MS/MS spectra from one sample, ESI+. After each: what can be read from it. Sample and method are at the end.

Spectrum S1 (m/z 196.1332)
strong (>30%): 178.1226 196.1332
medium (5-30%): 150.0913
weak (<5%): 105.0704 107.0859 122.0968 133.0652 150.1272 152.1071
Ion formula C11H18NO2+; adduct and structure open. Confidence 1.00. RT = 6.0 min.
Peaks: 196.1332: C11H18NO2+ precursor | 178.1226: C11H16NO+ (H2O lost) | 150.0913: C9H12NO+ (C2H6O lost)

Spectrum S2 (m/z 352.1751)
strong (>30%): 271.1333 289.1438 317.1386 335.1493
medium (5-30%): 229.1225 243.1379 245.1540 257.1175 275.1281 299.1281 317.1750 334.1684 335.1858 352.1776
Ion formula C18H26NO6+; adduct and structure open. Confidence 1.00. RT = 6.2 min.
Peaks: 352.1776: C18H26NO6+ precursor | 335.1493: C18H23O6+ (NH3 lost) | 317.1386: C18H21O5+ (H2O + NH3 lost) | 299.1281: C18H19O4+ (2 H2O + NH3 lost) | 289.1438: C17H21O4+ (CH5NO2 lost) | 275.1281: C16H19O4+ (C2H7NO2 lost) | 271.1333: C17H19O3+ (CH7NO3 lost) | 257.1175: C16H17O3+ (C2H9NO3 lost) | 245.1540: C16H21O2+ | 243.1379: C16H19O2+ | 229.1225: C15H17O2+

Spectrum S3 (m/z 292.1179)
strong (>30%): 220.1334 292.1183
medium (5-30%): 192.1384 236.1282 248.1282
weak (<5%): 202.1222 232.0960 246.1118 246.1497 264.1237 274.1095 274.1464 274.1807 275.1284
Ion formula C15H18NO5+; adduct and structure open. Confidence 1.00. RT = 6.2 min.
Peaks: 292.1183: C15H18NO5+ precursor | 248.1282: C14H18NO3+ (CO2 lost) | 236.1282: C13H18NO3+ (C2O2 lost) | 220.1334: C13H18NO2+ (C2O3 lost) | 192.1384: C12H18NO+ (C3O4 lost)

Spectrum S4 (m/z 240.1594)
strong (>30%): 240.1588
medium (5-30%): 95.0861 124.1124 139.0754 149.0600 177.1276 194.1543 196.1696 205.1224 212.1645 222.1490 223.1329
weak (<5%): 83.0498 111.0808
Ion formula C13H22NO3+; adduct and structure open. Confidence 1.00. RT = 6.2 min.
Peaks: 240.1588: C13H22NO3+ precursor | 223.1329: C13H19O3+ (NH3 lost) | 222.1490: C13H20NO2+ (H2O lost) | 212.1645: C12H22NO2+ (CO lost) | 205.1224: C13H17O2+ (H2O + NH3 lost) | 196.1696: C12H22NO+ (CO2 lost) | 194.1543: C12H20NO+ (CH2O2 lost) | 177.1276: C12H17O+ (CH5NO2 lost) | 139.0754: C8H11O2+ | 124.1124: C8H14N+ | 111.0808: C7H11O+ | 95.0861: C7H11+ | 83.0498: C5H7O+

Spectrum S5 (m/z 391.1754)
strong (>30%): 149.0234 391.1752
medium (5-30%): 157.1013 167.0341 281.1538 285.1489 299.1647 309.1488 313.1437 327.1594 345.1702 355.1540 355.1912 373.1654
Ion formula C21H27O7+; adduct and structure open. Confidence 0.99. RT = 6.5 min.
Peaks: 391.1752: C21H27O7+ precursor | 373.1654: C21H25O6+ (H2O lost) | 355.1540: C21H23O5+ (2 H2O lost) | 345.1702: C20H25O5+ (CH2O2 lost) | 327.1594: C20H23O4+ (CH2O2 + H2O lost) | 313.1437: C19H21O4+ (C2H6O3 lost) | 309.1488: C20H21O3+ (CH6O4 lost) | 299.1647: C19H23O3+ (C2H4O4 lost) | 285.1489: C18H21O3+ | 281.1538: C19H21O2+ | 167.0341: C8H7O4+ | 157.1013: C12H13+ | 149.0234: C8H5O3+

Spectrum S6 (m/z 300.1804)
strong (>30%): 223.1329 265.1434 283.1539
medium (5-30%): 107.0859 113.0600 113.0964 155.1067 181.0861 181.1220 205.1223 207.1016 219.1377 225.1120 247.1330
C15H26NO5+; most likely C15H22O5 as [M+NH4]+. No structure assigned. Confidence 0.99. RT = 6.6 min.
Peaks: 283.1539: C15H23O5+ (NH3 lost) | 265.1434: C15H21O4+ (H2O + NH3 lost) | 247.1330: C15H19O3+ (2 H2O + NH3 lost) | 225.1120: C12H17O4+ (C3H9NO lost) | 223.1329: C13H19O3+ (C2H7NO2 lost) | 219.1377: C14H19O2+ (CH7NO3 lost) | 207.1016: C12H15O3+ (C3H11NO2 lost) | 205.1223: C13H17O2+ (C2H9NO3 lost) | 181.1220: C11H17O2+ | 181.0861: C10H13O3+ | 155.1067: C9H15O2+ | 113.0964: C7H13O+ | 113.0600: C6H9O2+ | 107.0859: C8H11+

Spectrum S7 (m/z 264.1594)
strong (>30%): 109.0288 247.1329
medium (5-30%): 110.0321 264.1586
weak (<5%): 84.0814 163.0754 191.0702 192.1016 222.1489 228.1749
Ion formula C15H22NO3+; adduct and structure open. Confidence 0.99. RT = 6.6 min.
Peaks: 264.1586: C15H22NO3+ precursor | 247.1329: C15H19O3+ (NH3 lost) | 163.0754: C10H11O2+ | 109.0288: C6H5O2+

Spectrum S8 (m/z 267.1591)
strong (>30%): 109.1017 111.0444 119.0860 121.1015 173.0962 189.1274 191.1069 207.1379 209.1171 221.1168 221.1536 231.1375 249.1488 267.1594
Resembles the [M+H]+ spectrum of parthenolide (C=C1C(=O)OC2C1CCC(C)=CCCC1(C)OC21, m/z 249.1485); the precursor differs by +H2O. (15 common, 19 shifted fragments) That gives C15H23O4+. Treat the relationship as a lead only. RT = 6.7 min.
Peaks: 267.1594: C15H23O4+ precursor | 249.1488: C15H21O3+ (H2O lost) | 221.1536: C14H21O2+ (CH2O2 lost) | 209.1171: C12H17O3+ (C3H6O lost) | 207.1379: C13H19O2+ (C2H4O2 lost) | 191.1069: C12H15O2+ (C3H8O2 lost) | 189.1274: C13H17O+ (C2H6O3 lost) | 173.0962: C12H13O+ (C3H10O3 lost) | 121.1015: C9H13+ | 119.0860: C9H11+ | 109.1017: C8H13+

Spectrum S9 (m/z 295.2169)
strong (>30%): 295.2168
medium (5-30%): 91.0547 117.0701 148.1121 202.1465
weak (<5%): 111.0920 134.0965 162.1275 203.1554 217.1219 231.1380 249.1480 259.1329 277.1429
Ion formula C20H27N2+; adduct and structure open. Confidence 0.99. RT = 6.7 min.
Peaks: 295.2168: C20H27N2+ precursor | 203.1554: C13H19N2+ (C7H8 lost) | 202.1465: C13H18N2+• | 162.1275: C11H16N+ | 148.1121: C10H14N+ | 134.0965: C9H12N+ | 117.0701: C9H9+ | 111.0920: C6H11N2+ | 91.0547: C7H7+

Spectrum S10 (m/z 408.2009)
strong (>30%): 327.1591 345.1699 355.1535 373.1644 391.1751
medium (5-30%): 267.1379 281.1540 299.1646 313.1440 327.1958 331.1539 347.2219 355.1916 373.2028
C21H30NO7+; most likely C21H26O7 as [M+NH4]+. No structure assigned. Confidence 0.93. RT = 7.0 min.
Peaks: 391.1751: C21H27O7+ (NH3 lost) | 373.1644: C21H25O6+ (H2O + NH3 lost) | 345.1699: C20H25O5+ (CH5NO2 lost) | 331.1539: C19H23O5+ (C2H7NO2 lost) | 327.1591: C20H23O4+ (CH7NO3 lost) | 313.1440: C19H21O4+ (C2H9NO3 lost) | 299.1646: C19H23O3+ | 281.1540: C19H21O2+ | 267.1379: C18H19O2+

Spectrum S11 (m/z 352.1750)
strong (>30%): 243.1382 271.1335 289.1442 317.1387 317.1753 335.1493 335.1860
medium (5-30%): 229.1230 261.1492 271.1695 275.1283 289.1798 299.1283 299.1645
C18H26NO6+; most likely C18H22O6 as [M+NH4]+. No structure assigned. Confidence 0.99. RT = 7.0 min.
Peaks: 335.1493: C18H23O6+ (NH3 lost) | 317.1387: C18H21O5+ (H2O + NH3 lost) | 299.1283: C18H19O4+ (2 H2O + NH3 lost) | 289.1442: C17H21O4+ (CH5NO2 lost) | 275.1283: C16H19O4+ (C2H7NO2 lost) | 271.1335: C17H19O3+ (CH7NO3 lost) | 261.1492: C16H21O3+ (C2H5NO3 lost) | 243.1382: C16H19O2+ | 229.1230: C15H17O2+

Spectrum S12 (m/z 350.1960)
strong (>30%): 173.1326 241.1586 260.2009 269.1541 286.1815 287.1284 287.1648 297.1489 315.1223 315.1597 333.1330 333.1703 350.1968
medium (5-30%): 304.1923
Ion formula C19H28NO5+; adduct and structure open. Confidence 0.99. RT = 7.0 min.
Peaks: 350.1968: C19H28NO5+ precursor | 333.1703: C19H25O5+ (NH3 lost) | 315.1597: C19H23O4+ (H2O + NH3 lost) | 304.1923: C18H26NO3+ (CH2O2 lost) | 297.1489: C19H21O3+ (2 H2O + NH3 lost) | 287.1648: C18H23O3+ (CH5NO2 lost) | 287.1284: C17H19O4+ (C2H9NO lost) | 286.1815: C18H24NO2+ (CH2O2 + H2O lost) | 269.1541: C18H21O2+ (CH7NO3 lost) | 260.2009: C17H26NO+ (C2H2O4 lost) | 241.1586: C17H21O+ | 173.1326: C13H17+

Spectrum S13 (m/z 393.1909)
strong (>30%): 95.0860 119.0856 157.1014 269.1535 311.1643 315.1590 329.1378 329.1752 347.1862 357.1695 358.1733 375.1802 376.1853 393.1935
C21H29O7+; most likely C21H28O7 as [M+H]+. No structure assigned. Likely class: Prenol lipids. Confidence 0.87. RT = 7.1 min.
Peaks: 393.1935: C21H29O7+ precursor | 375.1802: C21H27O6+ (H2O lost) | 357.1695: C21H25O5+ (2 H2O lost) | 347.1862: C20H27O5+ (CH2O2 lost) | 329.1752: C20H25O4+ (CH2O2 + H2O lost) | 315.1590: C19H23O4+ (C2H6O3 lost) | 311.1643: C20H23O3+ (CH6O4 lost) | 269.1535: C18H21O2+ | 157.1014: C12H13+ | 119.0856: C9H11+ | 95.0860: C7H11+

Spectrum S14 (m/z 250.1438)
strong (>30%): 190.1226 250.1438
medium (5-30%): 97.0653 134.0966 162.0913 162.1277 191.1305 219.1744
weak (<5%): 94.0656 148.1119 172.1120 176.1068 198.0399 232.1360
Ion formula C14H20NO3+; adduct and structure open. Confidence 1.00. RT = 7.1 min.
Peaks: 250.1438: C14H20NO3+ precursor | 191.1305: C12H17NO+• | 190.1226: C12H16NO+ (C2H4O2 lost) | 176.1068: C11H14NO+ (C3H6O2 lost) | 172.1120: C12H14N+ (C2H6O3 lost) | 162.1277: C11H16N+ (C3H4O3 lost) | 162.0913: C10H12NO+ (C4H8O2 lost) | 148.1119: C10H14N+ | 134.0966: C9H12N+ | 97.0653: C6H9O+ | 94.0656: C6H8N+

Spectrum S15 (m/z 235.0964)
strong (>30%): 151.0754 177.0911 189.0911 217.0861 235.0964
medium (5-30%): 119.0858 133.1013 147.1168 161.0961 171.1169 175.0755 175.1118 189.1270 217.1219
C13H15O4+; most likely C13H14O4 as [M+H]+. No structure assigned. Confidence 0.84. RT = 7.1 min.
Peaks: 235.0964: C13H15O4+ precursor | 217.0861: C13H13O3+ (H2O lost) | 189.0911: C12H13O2+ (CH2O2 lost) | 177.0911: C11H13O2+ (C2H2O2 lost) | 175.0755: C11H11O2+ (C2H4O2 lost) | 161.0961: C11H13O+ (C2H2O3 lost) | 151.0754: C9H11O2+ (C4H4O2 lost) | 147.1168: C11H15+ (C2O4 lost) | 119.0858: C9H11+

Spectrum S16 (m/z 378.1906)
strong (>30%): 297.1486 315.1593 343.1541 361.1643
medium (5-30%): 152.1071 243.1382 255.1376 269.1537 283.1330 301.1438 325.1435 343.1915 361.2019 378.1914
Ion formula C20H28NO6+; adduct and structure open. Confidence 1.00. RT = 7.2 min.
Peaks: 378.1914: C20H28NO6+ precursor | 361.1643: C20H25O6+ (NH3 lost) | 343.1541: C20H23O5+ (H2O + NH3 lost) | 325.1435: C20H21O4+ (2 H2O + NH3 lost) | 315.1593: C19H23O4+ (CH5NO2 lost) | 301.1438: C18H21O4+ (C2H7NO2 lost) | 297.1486: C19H21O3+ (CH7NO3 lost) | 283.1330: C18H19O3+ (C2H9NO3 lost) | 269.1537: C18H21O2+ | 243.1382: C16H19O2+ | 152.1071: C9H14NO+

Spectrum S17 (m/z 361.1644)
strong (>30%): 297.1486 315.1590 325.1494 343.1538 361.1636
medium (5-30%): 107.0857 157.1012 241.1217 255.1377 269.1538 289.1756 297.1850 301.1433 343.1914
Ion formula C20H25O6+; adduct and structure open. Confidence 1.00. RT = 7.3 min.
Peaks: 361.1636: C20H25O6+ precursor | 343.1538: C20H23O5+ (H2O lost) | 315.1590: C19H23O4+ (CH2O2 lost) | 301.1433: C18H21O4+ (C2H4O2 lost) | 297.1486: C19H21O3+ (CH2O2 + H2O lost) | 269.1538: C18H21O2+ (C2H4O4 lost) | 157.1012: C12H13+ | 107.0857: C8H11+

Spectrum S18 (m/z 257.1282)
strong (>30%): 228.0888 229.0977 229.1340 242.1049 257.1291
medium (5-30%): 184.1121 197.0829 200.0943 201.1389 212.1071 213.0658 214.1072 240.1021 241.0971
Ion formula C15H17N2O2+; adduct and structure open. Confidence 1.00. RT = 7.3 min.
Peaks: 257.1291: C15H17N2O2+ precursor | 242.1049: C14H14N2O2+• | 241.0971: C14H13N2O2+ (CH4 lost) | 240.1021: C15H14NO2+ (NH3 lost) | 229.1340: C14H17N2O+ (CO lost) | 229.0977: C13H13N2O2+ (C2H4 lost) | 213.0658: C12H9N2O2+ (C3H8 lost) | 212.1071: C14H14NO+ (CH3NO lost) | 201.1389: C13H17N2+ (C2O2 lost) | 200.0943: C12H12N2O+• | 184.1121: C13H14N+ (C2H3NO2 lost)

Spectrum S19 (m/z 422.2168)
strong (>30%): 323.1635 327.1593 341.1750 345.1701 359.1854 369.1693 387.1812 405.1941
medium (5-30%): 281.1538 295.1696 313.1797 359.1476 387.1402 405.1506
C22H32NO7+; most likely C22H28O7 as [M+NH4]+. No structure assigned. Confidence 0.96. RT = 7.4 min.
Peaks: 387.1812: C22H27O6+ (H2O + NH3 lost) | 359.1854: C21H27O5+ (CH5NO2 lost) | 345.1701: C20H25O5+ (C2H7NO2 lost) | 341.1750: C21H25O4+ (CH7NO3 lost) | 327.1593: C20H23O4+ (C2H9NO3 lost) | 313.1797: C20H25O3+ | 295.1696: C20H23O2+ | 281.1538: C19H21O2+

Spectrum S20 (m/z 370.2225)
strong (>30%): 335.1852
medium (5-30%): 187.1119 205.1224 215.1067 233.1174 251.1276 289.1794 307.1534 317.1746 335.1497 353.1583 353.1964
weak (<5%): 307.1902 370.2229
C19H32NO6+; most likely C19H28O6 as [M+NH4]+. No structure assigned. Confidence 0.98. RT = 7.4 min.
Peaks: 370.2229: C19H32NO6+ precursor | 353.1964: C19H29O6+ (NH3 lost) | 335.1852: C19H27O5+ (H2O + NH3 lost) | 317.1746: C19H25O4+ (2 H2O + NH3 lost) | 307.1902: C18H27O4+ (CH5NO2 lost) | 251.1276: C14H19O4+ | 205.1224: C13H17O2+ | 187.1119: C13H15O+

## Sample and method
Source given for the study: environmental samples
Acquired on: Q Exactive
Preparation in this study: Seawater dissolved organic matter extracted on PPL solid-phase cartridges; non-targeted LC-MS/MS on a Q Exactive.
Extract: PPL solid-phase extraction
Material: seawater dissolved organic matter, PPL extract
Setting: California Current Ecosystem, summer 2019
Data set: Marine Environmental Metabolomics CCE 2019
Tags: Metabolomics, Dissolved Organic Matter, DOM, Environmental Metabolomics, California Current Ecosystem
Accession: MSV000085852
